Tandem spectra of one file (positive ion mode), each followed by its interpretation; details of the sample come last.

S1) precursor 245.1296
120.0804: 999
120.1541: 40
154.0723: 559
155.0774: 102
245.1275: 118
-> The ion is C14H17N2O2+. Class: Carboxylic acids and derivatives. RT 2.0 min.
Fragment ions: 120.0804 C8H10N+ (C6H7NO2 lost) | 154.0723 C7H10N2O2+• | 245.1275 precursor

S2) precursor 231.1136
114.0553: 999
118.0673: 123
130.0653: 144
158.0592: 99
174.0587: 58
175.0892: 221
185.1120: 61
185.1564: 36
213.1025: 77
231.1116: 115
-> Likely formula C13H14N2O2 ([M+H]+, ion C13H15N2O2+). RT 2.3 min.
Structure candidates for C13H14N2O2 [M+H]+, most likely first: N-[2-(1H-indol-3-yl)-2-oxoethyl]propanamide, CCC(=O)NCC(=O)c1c[nH]c2ccccc12: 48% | none of these: 52%
Fragment ions: 114.0553 C5H8NO2+ (C8H7N lost) | 130.0653 C9H8N+ (C4H7NO2 lost) | 158.0592 C10H8NO+ (C3H7NO lost) | 213.1025 C13H13N2O+ (H2O lost) | 231.1116 precursor

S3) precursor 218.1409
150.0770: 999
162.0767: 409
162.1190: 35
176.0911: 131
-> Likely formula C11H15N5 ([M+H]+, ion C11H16N5+). RT 2.0 min.
Structure candidates for C11H15N5 [M+H]+, most likely first: 9-methyl-N-(3-methylbut-2-enyl)purin-6-amine, CC(C)=CCNc1ncnc2c1ncn2C: 50% | CC(C)=CCNc1ncnc2c1cnn2C: 7% | 7-methyl-N-(3-methylbut-2-enyl)purin-6-amine, CC(C)=CCNc1ncnc2ncn(C)c12: 7% | none of these: 36%
Fragment ions: 150.0770 C6H8N5+ (C5H8 lost) | 162.0767 C7H8N5+ (C4H8 lost)

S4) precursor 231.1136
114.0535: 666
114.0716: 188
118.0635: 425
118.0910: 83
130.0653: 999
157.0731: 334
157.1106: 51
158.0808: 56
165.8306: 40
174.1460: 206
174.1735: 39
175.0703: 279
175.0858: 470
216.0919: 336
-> Likely formula C13H14N2O2 ([M+H]+, ion C13H15N2O2+). RT 2.3 min.
Fragment ions: 114.0535 C5H8NO2+ (C8H7N lost) | 130.0653 C9H8N+ (C4H7NO2 lost) | 175.0858 C10H11N2O+ (C3H4O lost)

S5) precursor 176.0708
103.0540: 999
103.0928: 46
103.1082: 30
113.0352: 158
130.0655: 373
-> Likely formula C10H9NO2 ([M+H]+, ion C10H10NO2+). RT 2.0 min.
Structure candidates for C10H9NO2 [M+H]+, most likely first: Indole-3-acetic acid, O=C(O)Cc1c[nH]c2ccccc12: 30% | none of these: 70%
Fragment ions: 103.0540 C8H7+ (C2H3NO2 lost) | 130.0655 C9H8N+ (CH2O2 lost)

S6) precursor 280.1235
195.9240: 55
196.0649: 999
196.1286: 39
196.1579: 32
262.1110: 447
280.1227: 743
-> Likely formula C12H17N5OS ([M+H]+, ion C12H18N5OS+). RT 2.5 min.
Structure candidates for C12H17N5OS [M+H]+, most likely first: CSc1nc(NCC=C(C)CO)c2c(ncn2C)n1: 19% | CSc1nc(NCC=C(C)CO)c2ncn(C)c2n1 (in silico): 6% | CSc1nc(N(C)CC=C(C)CO)c2[nH]cnc2n1 (in silico): 4% | none of these: 71%
Fragment ions: 196.0649 C7H10N5S+ (C5H8O lost) | 262.1110 C12H16N5S+ (H2O lost) | 280.1227 precursor

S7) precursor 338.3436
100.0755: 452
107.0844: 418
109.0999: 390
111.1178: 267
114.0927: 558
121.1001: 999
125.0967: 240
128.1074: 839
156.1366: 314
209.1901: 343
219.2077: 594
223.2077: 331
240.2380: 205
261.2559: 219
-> Likely formula C22H43NO ([M+H]+, ion C22H44NO+). RT 6.2 min.
Fragment ions: 100.0755 C5H10NO+ | 107.0844 C8H11+ | 109.0999 C8H13+ | 111.1178 C8H15+ | 121.1001 C9H13+ | 125.0967 C8H13O+ | 128.1074 C7H14NO+ | 209.1901 C14H25O+ (C8H19N lost) | 261.2559 C19H33+ (C3H11NO lost)

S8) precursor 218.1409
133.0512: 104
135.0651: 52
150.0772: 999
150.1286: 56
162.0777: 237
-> The ion is C11H16N5+. RT 2.0 min.
Fragment ions: 133.0512 C6H5N4+ (C5H11N lost) | 135.0651 C6H7N4+ (C5H9N lost) | 150.0772 C6H8N5+ (C5H8 lost) | 162.0777 C7H8N5+ (C4H8 lost)

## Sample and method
Species: Salinispora cortesiana
MS platform: 6520 Quadrupole Time-of-Flight LC/MS
Preparation in this study: Cultures grown in A1 medium, extracted with ethyl acetate at day 7 and 12; LC-MS on an Agilent 6520 Q-TOF, positive ionization.
Medium: A1 medium
Strain: CNY_202
Setting: isolation site: Sea of Cortez
Extract: ethyl acetate
Time: day 7
Project: Salinispora chemotyping project
